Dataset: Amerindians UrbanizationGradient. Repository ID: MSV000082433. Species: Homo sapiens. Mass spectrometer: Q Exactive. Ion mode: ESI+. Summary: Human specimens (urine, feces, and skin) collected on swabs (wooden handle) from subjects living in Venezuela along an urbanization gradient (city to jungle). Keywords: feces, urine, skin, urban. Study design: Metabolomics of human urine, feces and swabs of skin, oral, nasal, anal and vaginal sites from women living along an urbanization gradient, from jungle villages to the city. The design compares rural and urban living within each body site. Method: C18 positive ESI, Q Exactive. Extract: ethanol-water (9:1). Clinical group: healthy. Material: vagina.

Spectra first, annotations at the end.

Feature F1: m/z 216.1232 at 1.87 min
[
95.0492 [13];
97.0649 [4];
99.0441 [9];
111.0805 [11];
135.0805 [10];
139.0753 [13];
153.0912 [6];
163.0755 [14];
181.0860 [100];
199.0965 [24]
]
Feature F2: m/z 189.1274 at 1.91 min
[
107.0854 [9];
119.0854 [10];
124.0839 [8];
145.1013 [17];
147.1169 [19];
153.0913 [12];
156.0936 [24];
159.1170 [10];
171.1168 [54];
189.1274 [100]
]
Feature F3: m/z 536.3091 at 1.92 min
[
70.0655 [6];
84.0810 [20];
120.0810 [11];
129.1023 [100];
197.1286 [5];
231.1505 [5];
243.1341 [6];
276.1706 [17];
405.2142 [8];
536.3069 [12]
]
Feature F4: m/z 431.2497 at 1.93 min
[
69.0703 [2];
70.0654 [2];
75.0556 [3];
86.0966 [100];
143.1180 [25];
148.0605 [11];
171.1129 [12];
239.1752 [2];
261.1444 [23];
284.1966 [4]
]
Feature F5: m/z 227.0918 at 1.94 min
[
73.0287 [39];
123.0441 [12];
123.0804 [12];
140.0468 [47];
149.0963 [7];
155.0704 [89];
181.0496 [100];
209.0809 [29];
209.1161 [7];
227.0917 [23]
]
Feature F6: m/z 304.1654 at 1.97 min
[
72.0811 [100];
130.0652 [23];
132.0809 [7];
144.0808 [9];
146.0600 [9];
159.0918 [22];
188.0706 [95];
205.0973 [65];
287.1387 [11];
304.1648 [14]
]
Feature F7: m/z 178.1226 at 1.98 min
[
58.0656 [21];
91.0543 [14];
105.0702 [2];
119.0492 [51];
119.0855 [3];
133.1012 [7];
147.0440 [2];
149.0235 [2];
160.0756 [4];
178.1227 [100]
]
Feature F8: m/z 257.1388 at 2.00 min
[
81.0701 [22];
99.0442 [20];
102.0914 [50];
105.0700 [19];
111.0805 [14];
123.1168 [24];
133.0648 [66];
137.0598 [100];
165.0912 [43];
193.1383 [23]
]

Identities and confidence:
F1 (216.1232): Likely formula C10H14O4 ([M+NH4]+, ion C10H18NO4+).
Possible structures for C10H14O4 [M+NH4]+ (probability): 1-(2-methyl-5-oxooxolan-2-yl)pentane-1,4-dione, CC(=O)CCC(=O)C1(C)CCC(=O)O1: 0.15; 5-methyl-5-[(5-oxooxolan-2-yl)methyl]oxolan-2-one, CC1(CC2CCC(=O)O2)CCC(=O)O1: 0.03; not listed: 0.82
Peaks: 199.0965 = C10H15O4+ loss of NH3; 181.0860 = C10H13O3+ loss of H2O + NH3; 163.0755 = C10H11O2+ loss of 2 H2O + NH3; 153.0912 = C9H13O2+ loss of CH5NO2; 139.0753 = C8H11O2+ loss of C2H7NO2; 135.0805 = C9H11O+ loss of CH7NO3; 111.0805 = C7H11O+ loss of C3H7NO3; 99.0441 = C5H7O2+ loss of C5H11NO2; 95.0492 = C6H7O+ loss of C4H11NO3
F2 (189.1274): Ion formula C13H17O+; adduct and structure open. (p = 0.99).
Peaks: 189.1274 = C13H17O+ (precursor); 171.1168 = C13H15+ loss of H2O; 159.1170 = C12H15+ loss of CH2O; 156.0936 = C12H12+•; 147.1169 = C11H15+ loss of C2H2O; 145.1013 = C11H13+ loss of C2H4O; 119.0854 = C9H11+ loss of C4H6O; 107.0854 = C8H11+ loss of C5H6O
F3 (536.3091): Likely formula C26H41N5O7 ([M+H]+, ion C26H42N5O7+). Likely class: Polypeptides. (p = 1.00).
Possible structures for C26H41N5O7 [M+H]+ (probability): CC(C)CC(NC(=O)C(CCC(=O)O)NC(=O)C(CCCCN)NC(=O)C(N)Cc1ccccc1)C(=O)O (in silico): 0.07; CCC(C)C(NC(=O)C(CCC(=O)O)NC(=O)C(CCCCN)NC(=O)C(N)Cc1ccccc1)C(=O)O (in silico): 0.03; not listed: 0.90
Peaks: 536.3069 = C26H42N5O7+ (precursor); 405.2142 = C20H29N4O5+ loss of C6H13NO2; 276.1706 = C15H22N3O2+; 243.1341 = C11H19N2O4+; 231.1505 = C14H19N2O+; 197.1286 = C10H17N2O2+; 129.1023 = C6H13N2O+; 120.0810 = C8H10N+; 84.0810 = C5H10N+; 70.0655 = C4H8N+
F4 (431.2497): Likely formula C19H34N4O7 ([M+H]+, ion C19H35N4O7+).
Possible structures for C19H34N4O7 [M+H]+ (probability): CCC(C)C(NC(=O)CN)C(=O)NC(C(=O)NC(CCC(=O)O)C(=O)O)C(C)CC (in silico): 0.08; CCC(C)C(NC(=O)CN)C(=O)NC(CC(C)C)C(=O)NC(CCC(=O)O)C(=O)O (in silico): 0.04; CC(C)CC(N)C(=O)NCC(=O)NC(CC(C)C)C(=O)NC(CCC(=O)O)C(=O)O: 0.04; not listed: 0.84
Peaks: 284.1966 = C14H26N3O3+ loss of C5H9NO4; 261.1444 = C11H21N2O5+ loss of C8H14N2O2; 171.1129 = C8H15N2O2+; 148.0605 = C5H10NO4+; 143.1180 = C7H15N2O+; 86.0966 = C5H12N+
F5 (227.0918): Likely formula C11H14O5 ([M+H]+, ion C11H15O5+). Likely class: Organooxygen compounds. (p = 0.97).
Possible structures for C11H14O5 [M+H]+ (probability): COc1cc(C(=O)CCO)cc(OC)c1O: 0.44; COc1cc(C(=O)CCO)cc(CO)c1O: 0.03; not listed: 0.53
Peaks: 227.0917 = C11H15O5+ (precursor); 209.0809 = C11H13O4+ loss of H2O; 181.0496 = C9H9O4+ loss of C2H6O; 155.0704 = C8H11O3+ loss of C3H4O2; 149.0963 = C10H13O+ loss of CH2O4; 140.0468 = C7H8O3+•; 123.0441 = C7H7O2+ loss of C4H8O3; 73.0287 = C3H5O2+ loss of C8H10O3
F6 (304.1654): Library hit: Val-trp; C16H21N3O3; [M+H]+; CC(C)C(N)C(=O)NC(Cc1c[nH]c2ccccc12)C(=O)O.
Peaks: 304.1648 = C16H22N3O3+ (precursor); 287.1387 = C16H19N2O3+ loss of NH3; 205.0973 = C11H13N2O2+ (piece *NC(Cc1c[nH]c2ccccc12)C(=O)O); 188.0706 = C11H10NO2+ (piece *C(Cc1c[nH]c2ccccc12)C(=O)O); 159.0918 = C10H11N2+ tryptophan immonium; 146.0600 = C9H8NO+ loss of C7H14N2O2; 144.0808 = C10H10N+ loss of C6H12N2O3; 132.0809 = C9H10N+ (piece *Cc1c[nH]c2ccccc12); 130.0652 = C9H8N+ indolylmethyl (quinolinium); 72.0811 = C4H10N+ valine immonium
F7 (178.1226): Ion formula C11H16NO+; adduct and structure open. (p = 1.00).
Possible structures for C11H16NO [M]+ (probability): (2-formylphenyl)methyl-trimethylazanium, C[N+](C)(C)Cc1ccccc1C=O: 0.16; trimethyl(phenacyl)azanium, C[N+](C)(C)CC(=O)c1ccccc1: 0.09; (3-formylphenyl)methyl-trimethylazanium, C[N+](C)(C)Cc1cccc(C=O)c1: 0.06; not listed: 0.69
Peaks: 178.1227 = C11H16NO+ (precursor); 119.0855 = C9H11+ loss of C2H5NO; 119.0492 = C8H7O+ loss of C3H9N; 105.0702 = C8H9+ loss of C3H7NO; 91.0543 = C7H7+ loss of C4H9NO; 58.0656 = C3H8N+ loss of C8H8O
F8 (257.1388): Likely formula C13H20O5 ([M+H]+, ion C13H21O5+).
Peaks: 165.0912 = C10H13O2+ loss of C3H8O3; 137.0598 = C8H9O2+ loss of C5H12O3; 133.0648 = C9H9O+ loss of C4H12O4; 123.1168 = C9H15+ loss of C4H6O5; 111.0805 = C7H11O+ loss of C6H10O4; 105.0700 = C8H9+ loss of C5H12O5; 99.0442 = C5H7O2+ loss of C8H14O3; 81.0701 = C6H9+ loss of C7H12O5
